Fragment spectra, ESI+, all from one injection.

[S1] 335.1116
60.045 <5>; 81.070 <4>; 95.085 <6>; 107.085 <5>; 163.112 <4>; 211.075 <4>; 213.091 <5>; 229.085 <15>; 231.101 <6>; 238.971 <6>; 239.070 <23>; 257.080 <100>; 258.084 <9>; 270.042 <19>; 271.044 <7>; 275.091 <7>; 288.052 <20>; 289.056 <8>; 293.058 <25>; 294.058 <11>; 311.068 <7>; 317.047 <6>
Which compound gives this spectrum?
Ion C17H19O7+, likely [M+H]+ of C17H18O7; structure open. Observed at 4.7 min.
Assigned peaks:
95.085 = C7H11+
107.085 = C8H11+
163.112 = C11H15O+ loss of C6H4O6
213.091 = C14H13O2+ loss of C3H6O5
229.085 = C14H13O3+ loss of C3H6O4
231.101 = C14H15O3+ loss of C3H4O4
239.070 = C15H11O3+ loss of C2H8O4
257.080 = C15H13O4+ loss of C2H6O3
275.091 = C15H15O5+ loss of C2H4O2

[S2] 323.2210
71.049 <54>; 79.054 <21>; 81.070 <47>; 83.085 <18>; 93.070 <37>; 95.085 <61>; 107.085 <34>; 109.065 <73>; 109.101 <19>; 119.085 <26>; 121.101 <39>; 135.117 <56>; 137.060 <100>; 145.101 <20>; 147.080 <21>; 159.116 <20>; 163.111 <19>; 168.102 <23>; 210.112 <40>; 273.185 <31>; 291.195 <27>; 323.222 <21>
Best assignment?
The ion is C19H31O4+. Observed at 4.7 min.
Assigned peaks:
71.049 = C4H7O+
79.054 = C6H7+
81.070 = C6H9+
83.085 = C6H11+
93.070 = C7H9+
95.085 = C7H11+
107.085 = C8H11+
109.065 = C7H9O+
109.101 = C8H13+
119.085 = C9H11+
135.117 = C10H15+ loss of C9H16O4
137.060 = C8H9O2+ loss of C11H22O2
145.101 = C11H13+ loss of C8H18O4
147.080 = C10H11O+ loss of C9H20O3
159.116 = C12H15+ loss of C7H16O4
163.111 = C11H15O+ loss of C8H16O3
273.185 = C18H25O2+ loss of CH6O2
291.195 = C18H27O3+ loss of CH4O
323.222 = C19H31O4+ (precursor)

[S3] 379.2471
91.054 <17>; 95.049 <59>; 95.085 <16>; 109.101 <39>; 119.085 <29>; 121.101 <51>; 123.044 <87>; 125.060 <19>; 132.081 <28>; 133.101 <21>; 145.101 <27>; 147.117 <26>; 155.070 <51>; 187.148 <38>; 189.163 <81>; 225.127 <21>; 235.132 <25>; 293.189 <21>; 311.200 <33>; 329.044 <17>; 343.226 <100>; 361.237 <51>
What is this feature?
The ion is C22H35O5+. Class: Prenol lipids. Observed at 4.8 min.
Assigned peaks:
91.054 = C7H7+
95.049 = C6H7O+
95.085 = C7H11+
109.101 = C8H13+
119.085 = C9H11+
123.044 = C7H7O2+
125.060 = C7H9O2+
133.101 = C10H13+
145.101 = C11H13+
147.117 = C11H15+
155.070 = C8H11O3+
187.148 = C14H19+ loss of C8H16O5
189.163 = C14H21+ loss of C8H14O5
235.132 = C14H19O3+ loss of C8H16O2
293.189 = C21H25O+ loss of CH10O4
311.200 = C21H27O2+ loss of CH8O3
343.226 = C22H31O3+ loss of 2 H2O
361.237 = C22H33O4+ loss of H2O

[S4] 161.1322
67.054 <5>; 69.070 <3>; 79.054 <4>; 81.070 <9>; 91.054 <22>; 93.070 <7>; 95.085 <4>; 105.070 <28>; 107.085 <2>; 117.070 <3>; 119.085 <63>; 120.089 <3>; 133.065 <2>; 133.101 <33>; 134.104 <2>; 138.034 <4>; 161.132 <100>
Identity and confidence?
The ion is C12H17+. Observed at 4.8 min.
Assigned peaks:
67.054 = C5H7+ loss of C7H10
69.070 = C5H9+ loss of C7H8
79.054 = C6H7+ loss of C6H10
81.070 = C6H9+ loss of C6H8
91.054 = C7H7+ loss of C5H10
93.070 = C7H9+ loss of C5H8
95.085 = C7H11+ loss of C5H6
105.070 = C8H9+ loss of C4H8
117.070 = C9H9+ loss of C3H8
119.085 = C9H11+ loss of C3H6
133.101 = C10H13+ loss of C2H4
161.132 = C12H17+ (precursor)

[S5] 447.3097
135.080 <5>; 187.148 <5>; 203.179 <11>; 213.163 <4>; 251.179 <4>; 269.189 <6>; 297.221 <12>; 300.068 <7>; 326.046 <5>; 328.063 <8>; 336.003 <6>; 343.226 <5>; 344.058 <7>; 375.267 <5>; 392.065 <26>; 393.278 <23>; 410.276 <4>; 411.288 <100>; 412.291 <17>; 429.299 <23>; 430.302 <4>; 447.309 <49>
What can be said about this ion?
The ion is C27H43O5+. Observed at 4.7 min.
Assigned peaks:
135.080 = C9H11O+
187.148 = C14H19+
203.179 = C15H23+
213.163 = C16H21+
269.189 = C19H25O+ loss of C8H18O4
297.221 = C21H29O+ loss of C6H14O4
343.226 = C22H31O3+ loss of C5H12O2
375.267 = C27H35O+ loss of H8O4
393.278 = C27H37O2+ loss of 3 H2O
411.288 = C27H39O3+ loss of 2 H2O
429.299 = C27H41O4+ loss of H2O
447.309 = C27H43O5+ (precursor)

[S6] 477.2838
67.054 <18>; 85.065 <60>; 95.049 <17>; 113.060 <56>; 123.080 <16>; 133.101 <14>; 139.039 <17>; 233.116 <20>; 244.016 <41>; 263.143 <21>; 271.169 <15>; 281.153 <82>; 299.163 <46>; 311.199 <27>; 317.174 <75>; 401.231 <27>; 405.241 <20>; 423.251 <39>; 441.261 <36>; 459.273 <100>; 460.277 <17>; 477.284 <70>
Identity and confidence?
The ion is C27H41O7+. Observed at 4.8 min.
Assigned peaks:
67.054 = C5H7+
85.065 = C5H9O+
95.049 = C6H7O+
113.060 = C6H9O2+
123.080 = C8H11O+
133.101 = C10H13+
139.039 = C7H7O3+
233.116 = C14H17O3+
271.169 = C18H23O2+
299.163 = C19H23O3+ loss of C8H18O4
311.199 = C21H27O2+ loss of C6H14O5
317.174 = C19H25O4+ loss of C8H16O3
401.231 = C24H33O5+ loss of C3H8O2
405.241 = C27H33O3+ loss of H8O4
423.251 = C27H35O4+ loss of 3 H2O
441.261 = C27H37O5+ loss of 2 H2O
459.273 = C27H39O6+ loss of H2O
477.284 = C27H41O7+ (precursor)

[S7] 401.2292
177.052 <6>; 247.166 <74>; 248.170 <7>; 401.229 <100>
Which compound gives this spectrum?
Ion C22H34NaO5+, likely [M+Na]+ of C22H34O5; structure open. Class: Prenol lipids. Observed at 4.8 min.
Ranked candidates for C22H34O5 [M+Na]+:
Tricycloalternarene 7b, COC1CCC2=C(CC3C(C(C)CCC(O)C(C)(C)O)=CCC3(C)O2)C1=O (0.09)
Tricycloalternarene 7a, COC1CCC(=O)C2=C1OC1(C)CC=C(C(C)CCC(O)C(C)(C)O)C1C2 (0.07)
none of these (0.84)
Assigned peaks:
177.052 = C8H10NaO3+
247.166 = C14H24NaO2+ loss of C8H10O3
401.229 = C22H34NaO5+ (precursor)

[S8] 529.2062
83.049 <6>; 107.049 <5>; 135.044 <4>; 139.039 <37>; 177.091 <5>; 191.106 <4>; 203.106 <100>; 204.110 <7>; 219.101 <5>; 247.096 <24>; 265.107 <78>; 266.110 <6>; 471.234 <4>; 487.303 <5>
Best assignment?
The ion is C28H33O10+. Observed at 4.7 min.
Assigned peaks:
83.049 = C5H7O+
107.049 = C7H7O+
139.039 = C7H7O3+
177.091 = C11H13O2+
203.106 = C13H15O2+
219.101 = C13H15O3+
247.096 = C14H15O4+
265.107 = C14H17O5+

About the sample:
Source: Alternaria
Instrument: Q Exactive
Study design: Nearly 200 Alternaria isolates from a citizen-science soil collection were cultured in duplicate on Cheerios solid medium and extracted with ethyl acetate. LC-MS/MS profiling was used to assess chemical feature and scaffold diversity across ITS-based clades.
Time: 3 weeks
Method: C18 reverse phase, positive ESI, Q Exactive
Material: fungal culture extract
Extract: ethyl acetate
Study: Chemical and Genetic Fungal Diversity
MassIVE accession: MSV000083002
